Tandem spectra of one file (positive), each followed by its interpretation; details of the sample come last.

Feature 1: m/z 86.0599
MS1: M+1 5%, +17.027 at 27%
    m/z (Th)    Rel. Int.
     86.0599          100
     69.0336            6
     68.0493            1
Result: Ion formula C4H8NO+; adduct and structure open. May be an in-source fragment. (p = 1.00). Eluted at 48 s. CE 40.
Fragment ions: m/z 68.0493 C4H6N+ (H2O lost) | m/z 69.0336 C4H5O+ (NH3 lost) | m/z 86.0599 C4H8NO+ precursor

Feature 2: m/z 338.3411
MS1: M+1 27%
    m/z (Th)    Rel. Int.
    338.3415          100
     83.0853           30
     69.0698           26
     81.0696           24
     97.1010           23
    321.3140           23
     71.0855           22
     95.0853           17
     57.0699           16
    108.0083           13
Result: [M+H]+ of C22H43NO. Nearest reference: FA 22:1 amide; the fit is partial. Eluted at 52 s. CE 40.
Fragment ions: m/z 57.0699 C4H9+ | m/z 69.0698 C5H9+ | m/z 71.0855 C5H11+ | m/z 81.0696 C6H9+ | m/z 83.0853 C6H11+ | m/z 95.0853 C7H11+ | m/z 97.1010 C7H13+ | m/z 321.3140 C22H41O+ (NH3 lost) | m/z 338.3415 C22H44NO+ precursor

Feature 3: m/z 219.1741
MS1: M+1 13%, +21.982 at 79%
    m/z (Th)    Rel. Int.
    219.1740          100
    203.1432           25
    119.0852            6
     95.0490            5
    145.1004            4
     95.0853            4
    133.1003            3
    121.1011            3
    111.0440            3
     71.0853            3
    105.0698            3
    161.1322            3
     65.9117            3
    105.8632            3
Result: Ion formula C15H23O+; adduct and structure open. (p = 1.00). Eluted at 53 s. CE 40.
Fragment ions: m/z 71.0853 C5H11+ | m/z 95.0490 C6H7O+ | m/z 95.0853 C7H11+ | m/z 105.0698 C8H9+ | m/z 119.0852 C9H11+ | m/z 121.1011 C9H13+ (C6H10O lost) | m/z 133.1003 C10H13+ (C5H10O lost) | m/z 145.1004 C11H13+ (C4H10O lost) | m/z 161.1322 C12H17+ (C3H6O lost) | m/z 203.1432 C14H19O+ (CH4 lost) | m/z 219.1740 C15H23O+ precursor

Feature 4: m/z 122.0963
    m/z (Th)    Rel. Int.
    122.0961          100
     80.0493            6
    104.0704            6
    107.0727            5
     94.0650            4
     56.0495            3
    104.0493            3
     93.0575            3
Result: C8H12N+; most likely C8H11N as [M+H]+. No structure assigned. (p = 0.98). Eluted at 55 s. CE 40.
Fragment ions: m/z 56.0495 C3H6N+ (C5H6 lost) | m/z 80.0493 C5H6N+ (C3H6 lost) | m/z 93.0575 C6H7N+• | m/z 94.0650 C6H8N+ (C2H4 lost) | m/z 107.0727 C7H9N+• | m/z 122.0961 C8H12N+ precursor
Possible structures for C8H11N [M+H]+ (probability): 5-Ethyl-2-methylpyridine, CCc1ccc(C)nc1 4% | 4-Propylpyridine, CCCc1ccncc1 4% | Propylpyridine, CCCc1ccccn1 4% | N-ethylaniline, CCNc1ccccc1 4% | 3-Propylpyridine, CCCc1cccnc1 4% | something else 80%

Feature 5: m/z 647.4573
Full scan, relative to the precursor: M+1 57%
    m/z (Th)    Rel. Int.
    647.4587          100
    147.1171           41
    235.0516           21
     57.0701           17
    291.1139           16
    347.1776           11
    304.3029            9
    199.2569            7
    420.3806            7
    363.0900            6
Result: C42H64O3P+; most likely C42H63O3P as [M+H]+. No structure assigned. (p = 0.95). Eluted at 56 s. CE 40.
Fragment ions: m/z 57.0701 C4H9+ | m/z 147.1171 C11H15+ | m/z 235.0516 C12H12O3P+ | m/z 291.1139 C16H20O3P+ | m/z 347.1776 C20H28O3P+ | m/z 647.4587 C42H64O3P+ precursor
Possible structures for C42H63O3P [M+H]+ (probability): Irgafos 168, CC(C)(C)c1ccc(OP(Oc2ccc(C(C)(C)C)cc2C(C)(C)C)Oc2ccc(C(C)(C)C)cc2C(C)(C)C)c(C(C)(C)C)c1 29% | tris(3,5-ditert-butylphenyl) phosphite, CC(C)(C)c1cc(OP(Oc2cc(C(C)(C)C)cc(C(C)(C)C)c2)Oc2cc(C(C)(C)C)cc(C(C)(C)C)c2)cc(C(C)(C)C)c1 14% | tris(2,3-ditert-butylphenyl) phosphite, CC(C)(C)c1cccc(OP(Oc2cccc(C(C)(C)C)c2C(C)(C)C)Oc2cccc(C(C)(C)C)c2C(C)(C)C)c1C(C)(C)C 6% | tris(2,5-ditert-butylphenyl) phosphite, CC(C)(C)c1ccc(C(C)(C)C)c(OP(Oc2cc(C(C)(C)C)ccc2C(C)(C)C)Oc2cc(C(C)(C)C)ccc2C(C)(C)C)c1 5% | tris(2,6-ditert-butylphenyl) phosphite, CC(C)(C)c1cccc(C(C)(C)C)c1OP(Oc1c(C(C)(C)C)cccc1C(C)(C)C)Oc1c(C(C)(C)C)cccc1C(C)(C)C 4% | something else 42%

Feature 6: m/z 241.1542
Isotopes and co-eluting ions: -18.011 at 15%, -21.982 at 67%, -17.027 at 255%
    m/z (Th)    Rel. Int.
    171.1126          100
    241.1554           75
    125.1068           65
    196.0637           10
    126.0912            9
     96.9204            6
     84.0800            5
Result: Ion formula C12H21N2O3+; adduct and structure open. Class: Carboxylic acids and derivatives. (p = 0.91). Eluted at 57 s. CE 40.
Fragment ions: m/z 84.0800 C5H10N+ | m/z 125.1068 C7H13N2+ | m/z 126.0912 C7H12NO+ | m/z 171.1126 C8H15N2O2+ (C4H6O lost) | m/z 241.1554 C12H21N2O3+ precursor

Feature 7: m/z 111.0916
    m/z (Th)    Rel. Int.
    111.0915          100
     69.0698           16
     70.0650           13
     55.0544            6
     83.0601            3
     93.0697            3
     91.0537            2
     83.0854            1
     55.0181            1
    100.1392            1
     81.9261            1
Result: Ion formula C6H11N2+; adduct and structure open. (p = 1.00). Eluted at 59 s. CE 40.
Fragment ions: m/z 55.0544 C4H7+ (C2H4N2 lost) | m/z 69.0698 C5H9+ (CH2N2 lost) | m/z 70.0650 C4H8N+ (C2H3N lost) | m/z 83.0601 C4H7N2+ (C2H4 lost) | m/z 111.0915 C6H11N2+ precursor

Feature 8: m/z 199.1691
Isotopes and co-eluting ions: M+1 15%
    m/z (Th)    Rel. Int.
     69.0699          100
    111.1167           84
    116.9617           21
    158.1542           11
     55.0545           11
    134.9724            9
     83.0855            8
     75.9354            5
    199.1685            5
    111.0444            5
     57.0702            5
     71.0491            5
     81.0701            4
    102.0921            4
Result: Ion formula C12H23O2+; adduct and structure open. (p = 1.00). Eluted at 60 s. CE 40.
Fragment ions: m/z 55.0545 C4H7+ | m/z 57.0702 C4H9+ | m/z 69.0699 C5H9+ | m/z 71.0491 C4H7O+ | m/z 83.0855 C6H11+ | m/z 111.1167 C8H15+ (C4H8O2 lost) | m/z 199.1685 C12H23O2+ precursor

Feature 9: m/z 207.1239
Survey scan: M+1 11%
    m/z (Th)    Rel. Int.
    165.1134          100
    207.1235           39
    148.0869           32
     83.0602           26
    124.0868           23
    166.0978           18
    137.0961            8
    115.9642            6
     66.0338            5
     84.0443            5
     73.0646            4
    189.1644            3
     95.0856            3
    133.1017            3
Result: Ion formula C10H15N4O+; adduct and structure open. (p = 0.95). Eluted at 60 s. CE 40.
Fragment ions: m/z 66.0338 C4H4N+ | m/z 83.0602 C4H7N2+ | m/z 84.0443 C4H6NO+ | m/z 124.0868 C6H10N3+ (C4H5NO lost) | m/z 148.0869 C8H10N3+ (C2H5NO lost) | m/z 165.1134 C8H13N4+ (C2H2O lost) | m/z 166.0978 C8H12N3O+ (C2H3N lost) | m/z 207.1235 C10H15N4O+ precursor

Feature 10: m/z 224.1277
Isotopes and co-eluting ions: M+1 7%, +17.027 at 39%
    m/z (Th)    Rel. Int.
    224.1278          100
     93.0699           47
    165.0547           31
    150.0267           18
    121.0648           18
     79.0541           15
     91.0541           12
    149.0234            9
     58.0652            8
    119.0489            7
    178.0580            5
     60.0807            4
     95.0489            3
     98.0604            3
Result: Ion formula C12H18NO3+; adduct and structure open. (p = 1.00). Eluted at 61 s. CE 40.
Fragment ions: m/z 58.0652 C3H8N+ | m/z 60.0807 C3H10N+ | m/z 79.0541 C6H7+ | m/z 91.0541 C7H7+ | m/z 93.0699 C7H9+ | m/z 95.0489 C6H7O+ | m/z 98.0604 C5H8NO+ | m/z 119.0489 C8H7O+ | m/z 121.0648 C8H9O+ | m/z 165.0547 C9H9O3+ (C3H9N lost) | m/z 224.1278 C12H18NO3+ precursor
Possible structures for C12H18NO3 [M]+ (probability): tyrosine betaine, C[N+](C)(C)C(Cc1ccc(O)cc1)C(=O)O 10% | C[N+](C)(C)CC(OC(=O)O)c1ccccc1 (in silico) 5% | something else 85%

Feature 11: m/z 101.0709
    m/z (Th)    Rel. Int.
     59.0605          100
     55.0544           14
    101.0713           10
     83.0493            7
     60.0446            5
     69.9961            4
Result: C4H9N2O+; most likely C4H8N2O as [M+H]+. No structure assigned. (p = 0.97). Eluted at 61 s. CE 40.
Fragment ions: m/z 59.0605 C2H7N2+ (C2H2O lost) | m/z 60.0446 C2H6NO+ (C2H3N lost) | m/z 101.0713 C4H9N2O+ precursor

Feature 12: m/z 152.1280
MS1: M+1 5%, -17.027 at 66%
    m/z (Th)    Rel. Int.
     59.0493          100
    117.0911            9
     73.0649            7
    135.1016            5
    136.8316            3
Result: C6H18NO3+; most likely C6H14O3 as [M+NH4]+. No structure assigned. (p = 0.98). Eluted at 64 s. CE 40.
Fragment ions: m/z 59.0493 C3H7O+ (C3H11NO2 lost) | m/z 73.0649 C4H9O+ (C2H9NO2 lost) | m/z 117.0911 C6H13O2+ (H2O + NH3 lost) | m/z 135.1016 C6H15O3+ (NH3 lost)

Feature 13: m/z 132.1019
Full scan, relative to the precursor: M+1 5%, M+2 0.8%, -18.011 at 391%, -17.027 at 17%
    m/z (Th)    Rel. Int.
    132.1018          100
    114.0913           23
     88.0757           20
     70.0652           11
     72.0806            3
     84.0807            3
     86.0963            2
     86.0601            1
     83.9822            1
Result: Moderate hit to 4-(2-Hydroxyethyl)morpholine, C1COCCN1CCO; C6H13NO2 as [M+H]+. The formula is firmer than the structure. Eluted at 66 s. CE 40.
Fragment ions: m/z 70.0652 C4H8N+ (C2H6O2 lost) | m/z 84.0807 C5H10N+ (CH4O2 lost) | m/z 86.0963 C5H12N+ (CH2O2 lost) | m/z 88.0757 C4H10NO+ (C2H4O lost) | m/z 114.0913 C6H12NO+ (H2O lost) | m/z 132.1018 C6H14NO2+ precursor

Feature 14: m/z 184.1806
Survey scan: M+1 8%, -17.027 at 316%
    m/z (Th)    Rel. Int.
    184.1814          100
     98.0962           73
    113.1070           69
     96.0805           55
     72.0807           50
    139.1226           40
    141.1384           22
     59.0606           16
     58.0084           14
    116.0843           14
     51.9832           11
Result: Ion formula C10H22N3+; adduct and structure open. (p = 0.99). Eluted at 66 s. CE 40.
Fragment ions: m/z 59.0606 C2H7N2+ | m/z 72.0807 C4H10N+ | m/z 96.0805 C6H10N+ (C4H12N2 lost) | m/z 98.0962 C6H12N+ (C4H10N2 lost) | m/z 113.1070 C6H13N2+ (C4H9N lost) | m/z 139.1226 C8H15N2+ (C2H7N lost) | m/z 141.1384 C8H17N2+ (C2H5N lost) | m/z 184.1814 C10H22N3+ precursor
Possible structures for C10H21N3 [M+H]+ (probability): N'-(3,4,5,6-tetrahydro-2H-azepin-7-yl)butane-1,4-diamine, NCCCCNC1=NCCCCC1 10% | something else 90%

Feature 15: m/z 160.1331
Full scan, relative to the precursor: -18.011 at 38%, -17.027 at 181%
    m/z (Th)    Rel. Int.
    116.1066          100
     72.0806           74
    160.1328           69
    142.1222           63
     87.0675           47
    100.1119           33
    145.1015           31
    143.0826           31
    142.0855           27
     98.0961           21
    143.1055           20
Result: Ion formula C8H18NO2+; adduct and structure open. (p = 1.00). Eluted at 66 s. CE 40.
Fragment ions: m/z 72.0806 C4H10N+ (C4H8O2 lost) | m/z 98.0961 C6H12N+ (C2H6O2 lost) | m/z 100.1119 C6H14N+ (C2H4O2 lost) | m/z 116.1066 C6H14NO+ (C2H4O lost) | m/z 142.1222 C8H16NO+ (H2O lost) | m/z 143.1055 C8H15O2+ (NH3 lost) | m/z 160.1328 C8H18NO2+ precursor

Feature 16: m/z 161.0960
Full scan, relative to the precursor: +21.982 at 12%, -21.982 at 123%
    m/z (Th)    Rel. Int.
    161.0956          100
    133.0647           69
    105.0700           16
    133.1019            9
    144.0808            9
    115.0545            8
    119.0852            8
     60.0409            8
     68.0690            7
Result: Ion formula C11H13O+; adduct and structure open. (p = 1.00). Eluted at 68 s. CE 40.
Fragment ions: m/z 105.0700 C8H9+ (C3H4O lost) | m/z 115.0545 C9H7+ (C2H6O lost) | m/z 119.0852 C9H11+ (C2H2O lost) | m/z 133.0647 C9H9O+ (C2H4 lost) | m/z 133.1019 C10H13+ (CO lost) | m/z 161.0956 C11H13O+ precursor

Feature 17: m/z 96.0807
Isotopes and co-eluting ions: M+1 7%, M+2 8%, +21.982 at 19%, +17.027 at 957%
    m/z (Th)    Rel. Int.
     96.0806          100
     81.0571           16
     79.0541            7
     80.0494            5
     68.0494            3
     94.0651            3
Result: Ion formula C6H10N+; adduct and structure open. (p = 1.00). Eluted at 69 s. CE 40.
Fragment ions: m/z 68.0494 C4H6N+ (C2H4 lost) | m/z 79.0541 C6H7+ (NH3 lost) | m/z 80.0494 C5H6N+ (CH4 lost) | m/z 96.0806 C6H10N+ precursor

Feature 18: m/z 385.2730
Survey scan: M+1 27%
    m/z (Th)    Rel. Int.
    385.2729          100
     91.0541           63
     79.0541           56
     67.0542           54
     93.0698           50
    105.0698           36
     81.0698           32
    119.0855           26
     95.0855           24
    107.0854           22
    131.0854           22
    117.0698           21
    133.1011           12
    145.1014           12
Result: Ion formula C25H37O3+; adduct and structure open. (p = 0.99). Eluted at 71 s. CE 40.
Fragment ions: m/z 67.0542 C5H7+ | m/z 79.0541 C6H7+ | m/z 81.0698 C6H9+ | m/z 91.0541 C7H7+ | m/z 93.0698 C7H9+ | m/z 95.0855 C7H11+ | m/z 105.0698 C8H9+ | m/z 107.0854 C8H11+ | m/z 117.0698 C9H9+ | m/z 119.0855 C9H11+ | m/z 131.0854 C10H11+ | m/z 133.1011 C10H13+ | m/z 145.1014 C11H13+ | m/z 385.2729 C25H37O3+ precursor

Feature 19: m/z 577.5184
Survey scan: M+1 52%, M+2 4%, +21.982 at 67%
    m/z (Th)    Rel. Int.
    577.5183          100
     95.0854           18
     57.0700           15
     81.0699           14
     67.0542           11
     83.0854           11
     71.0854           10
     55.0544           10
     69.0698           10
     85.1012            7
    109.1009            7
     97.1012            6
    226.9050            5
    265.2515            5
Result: Ion formula C37H69O4+; adduct and structure open. Class: Glycerolipids. (p = 1.00). Eluted at 73 s. CE 40.
Fragment ions: m/z 55.0544 C4H7+ | m/z 57.0700 C4H9+ | m/z 67.0542 C5H7+ | m/z 69.0698 C5H9+ | m/z 71.0854 C5H11+ | m/z 81.0699 C6H9+ | m/z 83.0854 C6H11+ | m/z 85.1012 C6H13+ | m/z 95.0854 C7H11+ | m/z 97.1012 C7H13+ | m/z 109.1009 C8H13+ | m/z 265.2515 C18H33O+ | m/z 577.5183 C37H69O4+ precursor

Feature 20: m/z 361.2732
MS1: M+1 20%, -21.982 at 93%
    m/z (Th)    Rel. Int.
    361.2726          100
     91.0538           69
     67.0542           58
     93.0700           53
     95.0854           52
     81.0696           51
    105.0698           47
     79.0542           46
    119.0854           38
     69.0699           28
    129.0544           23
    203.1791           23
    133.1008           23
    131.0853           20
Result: Ion formula C23H37O3+; adduct and structure open. (p = 1.00). Eluted at 73 s. CE 40.
Fragment ions: m/z 67.0542 C5H7+ | m/z 69.0699 C5H9+ | m/z 79.0542 C6H7+ | m/z 81.0696 C6H9+ | m/z 91.0538 C7H7+ | m/z 93.0700 C7H9+ | m/z 95.0854 C7H11+ | m/z 105.0698 C8H9+ | m/z 119.0854 C9H11+ | m/z 129.0544 C6H9O3+ | m/z 131.0853 C10H11+ | m/z 133.1008 C10H13+ | m/z 203.1791 C15H23+ | m/z 361.2726 C23H37O3+ precursor

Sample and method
Instrument: Thermo Q Exactive HF-X Orbitrap
Run type: pooled QC
Method: data-dependent MS/MS, positive mode
Sample: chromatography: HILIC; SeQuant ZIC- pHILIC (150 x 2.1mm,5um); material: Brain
Project: Balancing brain metabolic states during sickness and recovery sleep
